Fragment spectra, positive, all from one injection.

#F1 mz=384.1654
- Top [60-100%]: 209.0809 [C11H13O4+ (C7H13NO4 lost)], 349.1293 [C18H21O7+ (H2O + NH3 lost)], 367.1405 [C18H23O8+ (NH3 lost)]
- High [25-60%]: 121.0652 [C8H9O+], 167.0704 [C9H11O3+], 215.1073 [C14H15O2+ (C4H11NO6 lost)], 243.1019 [C15H15O3+ (C3H11NO5 lost)], 257.1176 [C16H17O3+ (C2H9NO5 lost)], 285.1127 [C17H17O4+ (CH9NO4 lost)], 303.1234 [C17H19O5+ (CH7NO3 lost)], 321.1346 [C17H21O6+ (CH5NO2 lost)], 331.1181 [C18H19O6+ (2 H2O + NH3 lost)], 366.1559 [C18H24NO7+ (H2O lost)]
- Mid [5-25%]: 131.0342 [C5H7O4+]
-> Composition C18H26NO8+; not identified further. Observed at 3.9 min.

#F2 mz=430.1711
- Top [60-100%]: 349.1292 [C18H21O7+ (CH7NO3 lost)], 377.1235 [C19H21O8+ (2 H2O + NH3 lost)], 395.1343 [C19H23O9+ (H2O + NH3 lost)]
- High [25-60%]: 243.1017, 271.0972 [C16H15O4+ (C3H13NO6 lost)], 285.1129 [C17H17O4+ (C2H11NO6 lost)], 289.1077 [C16H17O5+ (C3H11NO5 lost)], 303.1234 [C17H19O5+ (C2H9NO5 lost)], 317.1024 [C17H17O6+ (C2H11NO4 lost)], 331.1184 [C18H19O6+ (CH9NO4 lost)], 335.1133 [C17H19O7+ (C2H9NO3 lost)], 359.1128 [C19H19O7+ (H9NO3 lost)], 367.1399 [C18H23O8+ (CH5NO2 lost)], 413.1458 [C19H25O10+ (NH3 lost)]
-> Likely formula C19H24O10 ([M+NH4]+, ion C19H28NO10+). Observed at 3.8 min.

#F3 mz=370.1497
- Top [60-100%]: 181.0497 [C9H9O4+ (C8H15NO4 lost)], 335.1130 [C17H19O7+ (H2O + NH3 lost)], 353.1247 [C17H21O8+ (NH3 lost)]
- High [25-60%]: 155.0338 [C7H7O4+], 179.0339 [C9H7O4+ (C8H17NO4 lost)], 213.0749, 289.1068, 289.1437, 307.1186 [C16H19O6+ (CH5NO2 lost)], 317.1024 [C17H17O6+ (2 H2O + NH3 lost)], 317.1391, 335.1497, 352.1409 [C17H22NO7+ (H2O lost)], 370.1517 [precursor]
-> Composition C17H24NO8+; not identified further. Observed at 3.9 min.

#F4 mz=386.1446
- Top [60-100%]: 287.1289, 305.1030 [C16H17O6+ (CH7NO3 lost)], 305.1397, 323.1141 [C16H19O7+ (CH5NO2 lost)], 333.1348, 351.1085 [C17H19O8+ (H2O + NH3 lost)], 351.1456, 369.1194 [C17H21O9+ (NH3 lost)]
- High [25-60%]: 259.0978 [C15H15O4+ (C2H9NO5 lost)], 277.1081 [C15H17O5+ (C2H7NO4 lost)], 287.0926 [C16H15O5+ (CH9NO4 lost)], 315.1238, 333.0977 [C17H17O7+ (2 H2O + NH3 lost)], 369.1565
-> Composition C17H24NO9+; not identified further. Observed at 3.9 min.

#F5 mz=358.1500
- Top [60-100%]: 323.1132 [C16H19O7+ (H2O + NH3 lost)], 341.1225
- High [25-60%]: 217.0863 [C13H13O3+ (C3H11NO5 lost)], 231.1019 [C14H15O3+ (C2H9NO5 lost)], 249.1119, 259.0971 [C15H15O4+ (CH9NO4 lost)], 277.1078 [C15H17O5+ (CH7NO3 lost)], 295.1170, 305.1025 [C16H17O6+ (2 H2O + NH3 lost)], 305.1388, 323.1492
- Mid [5-25%]: 189.0911 [C12H13O2+ (C4H11NO6 lost)], 245.0808 [C14H13O4+ (C2H11NO4 lost)], 263.0922 [C14H15O5+ (C2H9NO3 lost)]
-> Likely formula C16H20O8 ([M+NH4]+, ion C16H24NO8+). Observed at 3.8 min.

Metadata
Source given for the study: environmental samples
Acquired on: Q Exactive
Preparation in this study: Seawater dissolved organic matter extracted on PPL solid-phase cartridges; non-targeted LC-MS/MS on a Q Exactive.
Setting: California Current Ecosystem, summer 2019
Extract: PPL solid-phase extraction
Material: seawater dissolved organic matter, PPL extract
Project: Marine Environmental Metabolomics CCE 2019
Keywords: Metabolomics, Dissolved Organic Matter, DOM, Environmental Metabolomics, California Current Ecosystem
